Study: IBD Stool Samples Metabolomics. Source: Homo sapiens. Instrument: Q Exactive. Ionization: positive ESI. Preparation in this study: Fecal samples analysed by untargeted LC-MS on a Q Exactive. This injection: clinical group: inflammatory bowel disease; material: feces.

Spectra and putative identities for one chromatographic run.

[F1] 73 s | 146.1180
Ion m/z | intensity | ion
60.081 | 40 | C3H10N+
72.081 | 10 | C4H10N+
84.045 | 18 | C4H6NO+
84.081 | 26 | C5H10N+
87.044 | 73 | C4H7O2+
100.112 | 6 | C6H14N+
102.055 | 6 | C4H8NO2+
130.050 | 8 | 
130.087 | 12 | C6H12NO2+
146.118 | 100 | C7H16NO2+ precursor
-> Composition C7H16NO2+; not identified further.

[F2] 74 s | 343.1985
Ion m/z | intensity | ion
70.065 | 100 | C4H8N+
72.081 | 17 | C4H10N+
86.097 | 87 | C5H12N+
116.071 | 43 | C5H10NO2+
155.118 | 19 | C8H15N2O+
183.113 | 18 | C9H15N2O2+
185.093 | 43 | C8H13N2O3+
200.140 | 94 | C9H18N3O2+
228.135 | 20 | C10H18N3O3+
229.155 | 41 | C11H21N2O3+
-> Ion C15H27N4O5+, likely [M+H]+ of C15H26N4O5; structure open. Class: Carboxylic acids and derivatives.
Ranked candidates for C15H26N4O5 [M+H]+: Asn-Ile-Pro, CCC(C)C(NC(=O)C(N)CC(N)=O)C(=O)N1CCCC1C(=O)O (12%) | Asn-Leu-Pro, CC(C)CC(NC(=O)C(N)CC(N)=O)C(=O)N1CCCC1C(=O)O (6%) | not listed (82%)

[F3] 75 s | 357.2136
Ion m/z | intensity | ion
70.065 | 99 | C4H8N+
86.097 | 71 | C5H12N+
116.071 | 100 | C5H10NO2+
129.103 | 24 | C6H13N2O+
132.102 | 27 | C6H14NO2+
181.097 | 23 | C9H13N2O2+
187.108 | 85 | C8H15N2O3+
196.145 | 33 | C10H18N3O+
197.129 | 33 | C10H17N2O2+
214.155 | 45 | C10H20N3O2+
-> Ion C16H29N4O5+, likely [M+H]+ of C16H28N4O5; structure open. Class: Carboxylic acids and derivatives.
Ranked candidates for C16H28N4O5 [M+H]+: Gln-Ile-Pro, CCC(C)C(NC(=O)C(N)CCC(N)=O)C(=O)N1CCCC1C(=O)O (12%) | Gln-Leu-Pro, CC(C)CC(NC(=O)C(N)CCC(N)=O)C(=O)N1CCCC1C(=O)O (8%) | not listed (80%)

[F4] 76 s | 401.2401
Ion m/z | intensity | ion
70.066 | 67 | C4H8N+
72.081 | 18 | C4H10N+
86.097 | 18 | C5H12N+
101.071 | 6 | C4H9N2O+
110.072 | 11 | C5H8N3+
173.129 | 8 | C8H17N2O2+
187.108 | 100 | C8H15N2O3+
187.145 | 25 | C9H19N2O2+
188.112 | 8 | 
215.139 | 13 | C10H19N2O3+
-> Ion C18H33N4O6+, likely [M+H]+ of C18H32N4O6; structure open. Class: Polypeptides.
Ranked candidates for C18H32N4O6 [M+H]+: CCC(C)C(NC(=O)C(N)C(C)O)C(=O)N1CCCC1C(=O)NC(C)C(=O)O (in silico) (8%) | CC(C)CC(NC(=O)C(N)C(C)O)C(=O)N1CCCC1C(=O)NC(C)C(=O)O (in silico) (6%) | not listed (86%)

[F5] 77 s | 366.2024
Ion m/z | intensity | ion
70.065 | 15 | C4H8N+
84.081 | 14 | C5H10N+
86.097 | 100 | C5H12N+
114.055 | 17 | C5H8NO2+
120.081 | 22 | C8H10N+
136.076 | 95 | C8H10NO+
142.050 | 52 | C6H8NO3+
230.081 | 15 | 
249.160 | 48 | C14H21N2O2+
253.119 | 19 | C12H17N2O4+
-> Ion C18H28N3O5+, likely [M+H]+ of C18H27N3O5; structure open.

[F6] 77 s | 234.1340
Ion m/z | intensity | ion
74.060 | 78 | C3H8NO+
86.097 | 41 | C5H12N+
90.055 | 100 | C3H8NO2+
113.964 | 36 | 
116.034 | 18 | C4H6NO3+
132.102 | 23 | C6H14NO2+
187.145 | 21 | 
198.113 | 39 | C10H16NO3+
216.123 | 31 | C10H18NO4+
234.134 | 45 | C10H20NO5+ precursor
-> Ion C10H20NO5+, likely [M+H]+ of C10H19NO5; structure open.
Ranked candidates for C10H19NO5 [M+H]+: CC(O)C(C)(C)C(O)C(=O)NCCC(=O)O (38%) | not listed (62%)

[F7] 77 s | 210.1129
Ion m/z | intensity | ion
69.070 | 7 | C5H9+
70.066 | 4 | C4H8N+
73.065 | 4 | C4H9O+
81.034 | 4 | C5H5O+
86.097 | 6 | C5H12N+
96.044 | 73 | C5H6NO+
140.035 | 8 | C6H6NO3+
141.103 | 6 | 
164.071 | 4 | C9H10NO2+
210.113 | 100 | C11H16NO3+ precursor
-> Composition C11H16NO3+; not identified further.

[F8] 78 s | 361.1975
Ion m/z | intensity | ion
70.065 | 11 | C4H8N+
86.097 | 100 | C5H12N+
87.100 | 10 | 
116.071 | 13 | C5H10NO2+
164.107 | 16 | C10H14NO+
199.181 | 27 | C11H23N2O+
200.129 | 38 | C10H18NO3+
227.176 | 9 | C12H23N2O2+
307.166 | 33 | C16H23N2O4+
325.176 | 25 | C16H25N2O5+
-> Ion C16H29N2O7+, likely [M+H]+ of C16H28N2O7; structure open. Class: Carboxylic acids and derivatives.

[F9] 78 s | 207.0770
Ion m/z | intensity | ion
81.070 | 4 | C6H9+
127.076 | 7 | 
133.076 | 2 | C8H9N2+
145.086 | 5 | 
147.081 | 3 | 
162.055 | 14 | C9H8NO2+
173.081 | 2 | 
189.066 | 7 | C10H9N2O2+
189.074 | 5 | 
207.077 | 100 | C10H11N2O3+ precursor
-> Tentative composition C10H11N2O3+.

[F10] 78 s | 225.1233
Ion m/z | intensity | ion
84.081 | 19 | C5H10N+
134.097 | 80 | C9H12N+
136.076 | 36 | C8H10NO+
161.108 | 100 | C10H13N2+
165.055 | 43 | C9H9O3+
184.006 | 35 | 
197.129 | 19 | C10H17N2O2+
202.017 | 25 | 
207.077 | 23 | 
225.123 | 31 | C11H17N2O3+ precursor
-> Composition C11H17N2O3+; not identified further.

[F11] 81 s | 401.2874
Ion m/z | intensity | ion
70.065 | 93 | C4H8N+
72.081 | 16 | C4H10N+
86.097 | 34 | C5H12N+
112.087 | 12 | C5H10N3+
187.108 | 100 | C8H15N2O3+
187.145 | 21 | C9H19N2O2+
217.118 | 15 | C9H17N2O4+
225.171 | 20 | C11H21N4O+
288.204 | 19 | C12H26N5O3+
401.287 | 63 | C18H37N6O4+ precursor
-> Ion C18H37N6O4+, likely [M+H]+ of C18H36N6O4; structure open.

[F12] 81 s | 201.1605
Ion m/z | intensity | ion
70.065 | 11 | C4H8N+
86.097 | 94 | C5H12N+
113.964 | 14 | 
128.107 | 62 | C7H14NO+
131.975 | 19 | 
142.123 | 23 | C8H16NO+
145.134 | 100 | C7H17N2O+
156.048 | 12 | 
159.149 | 24 | C8H19N2O+
201.160 | 33 | C10H21N2O2+ precursor
-> [M+H]+ of C10H20N2O2; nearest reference CCC(=O)NCCCCCNC(C)=O, or a close isomer.

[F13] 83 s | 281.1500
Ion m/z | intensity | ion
70.066 | 10 | C4H8N+
72.081 | 34 | C4H10N+
84.081 | 16 | C5H10N+
86.097 | 14 | C5H12N+
96.045 | 7 | C5H6NO+
120.081 | 11 | C8H10N+
134.097 | 7 | C9H12N+
136.076 | 11 | C8H10NO+
147.092 | 25 | C9H11N2+
281.150 | 100 | C14H21N2O4+ precursor
-> Ion C14H21N2O4+, likely [M+H]+ of C14H20N2O4; structure open. Class: Carboxylic acids and derivatives.

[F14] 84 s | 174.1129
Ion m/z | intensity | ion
57.070 | 35 | C4H9+
70.065 | 3 | 
72.045 | 11 | C3H6NO+
85.065 | 32 | C5H9O+
90.055 | 100 | C3H8NO2+
91.058 | 3 | 
114.092 | 8 | C6H12NO+
146.060 | 20 | 
156.102 | 30 | C8H14NO2+
174.113 | 4 | C8H16NO3+ precursor
-> Ion C8H16NO3+, likely [M+H]+ of C8H15NO3; structure open. Class: Carboxylic acids and derivatives.
Ranked candidates for C8H15NO3 [M+H]+: isovalerylalanine, CC(C)CC(=O)NC(C)C(=O)O (12%) | 2-(pentanoylamino)propanoic acid, CCCCC(=O)NC(C)C(=O)O (in silico) (3%) | not listed (85%)

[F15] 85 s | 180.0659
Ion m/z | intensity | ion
80.050 | 7 | C5H6N+
106.065 | 20 | C7H8N+
108.045 | 100 | C6H6NO+
109.048 | 7 | 
111.969 | 16 | 
120.081 | 90 | 
121.084 | 9 | 
134.060 | 39 | C8H8NO+
152.071 | 46 | C8H10NO2+
180.066 | 10 | C9H10NO3+ precursor
-> Composition C9H10NO3+; not identified further.

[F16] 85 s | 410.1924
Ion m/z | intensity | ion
70.065 | 11 | C4H8N+
72.081 | 100 | C4H10N+
84.045 | 9 | C4H6NO+
84.081 | 11 | C5H10N+
102.055 | 18 | C4H8NO2+
120.081 | 13 | C8H10N+
136.076 | 19 | C8H10NO+
182.082 | 14 | C9H12NO3+
201.124 | 63 | C9H17N2O3+
229.119 | 45 | C10H17N2O4+
-> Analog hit: Glu-Val-Phe | CC(C)C(NC(=O)C(N)CCC(=O)O)C(=O)NC(Cc1ccccc1)C(=O)O | [M+H]+ | delta +15.9949 | +O. (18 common, 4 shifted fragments) So [M+H]+ of C19H27N3O7. Treat the relationship as a lead only.

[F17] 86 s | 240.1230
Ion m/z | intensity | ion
84.081 | 15 | C5H10N+
86.097 | 8 | C5H12N+
89.060 | 11 | C4H9O2+
94.065 | 9 | C6H8N+
108.045 | 11 | C6H6NO+
126.055 | 23 | C6H8NO2+
134.097 | 11 | C9H12N+
152.071 | 12 | C8H10NO2+
222.113 | 20 | C12H16NO3+
240.123 | 100 | C12H18NO4+ precursor
-> Ion C12H18NO4+, likely [M+H]+ of C12H17NO4; structure open.
Ranked candidates for C12H17NO4 [M+H]+: 1-(5-carboxypentyl)pyrraline, O=Cc1ccc(CO)n1CCCCCC(=O)O (8%) | CCC(C)C(C(=O)O)n1c(C=O)ccc1CO (in silico) (6%) | CC(C)CC(C(=O)O)n1c(C=O)ccc1CO (in silico) (4%) | 2-[2-formyl-5-(hydroxymethyl)pyrrol-1-yl]hexanoic acid, CCCCC(C(=O)O)n1c(C=O)ccc1CO (3%) | not listed (79%)

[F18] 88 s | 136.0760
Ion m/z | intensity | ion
81.070 | 23 | C6H9+
91.054 | 81 | C7H7+
95.060 | 71 | 
96.044 | 26 | C5H6NO+
109.065 | 17 | C7H9O+
110.060 | 17 | C6H8NO+
119.050 | 18 | C8H7O+
120.045 | 15 | C7H6NO+
128.951 | 26 | 
136.076 | 100 | C8H10NO+ precursor
-> Composition C8H10NO+; not identified further. May be an in-source fragment.

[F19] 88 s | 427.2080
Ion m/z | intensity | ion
70.065 | 11 | C4H8N+
120.081 | 35 | C8H10N+
171.081 | 11 | C12H11O+
187.108 | 13 | C8H15N2O3+
196.097 | 22 | C10H14NO3+
198.092 | 23 | C13H12NO+
297.160 | 12 | C18H21N2O2+
343.166 | 100 | C19H23N2O4+
344.169 | 26 | 
391.187 | 28 | C20H27N2O6+
-> Ion C20H31N2O8+, likely [M+H]+ of C20H30N2O8; structure open. Class: Carboxylic acids and derivatives.
Ranked candidates for C20H30N2O8 [M+H]+: CC(C)C(NC(=O)C(Cc1ccccc1)NCC(=O)C(O)C(O)C(O)CO)C(=O)O (in silico) (13%) | not listed (87%)

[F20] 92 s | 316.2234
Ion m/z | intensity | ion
70.065 | 9 | C4H8N+
86.097 | 100 | C5H12N+
87.100 | 6 | 
116.071 | 37 | C5H10NO2+
173.129 | 20 | C8H17N2O2+
199.181 | 30 | C11H23N2O+
203.139 | 11 | C9H19N2O3+
227.176 | 13 | C12H23N2O2+
272.172 | 6 | 
274.167 | 4 | 
-> Ion C15H30N3O4+, likely [M+H]+ of C15H29N3O4; structure open.
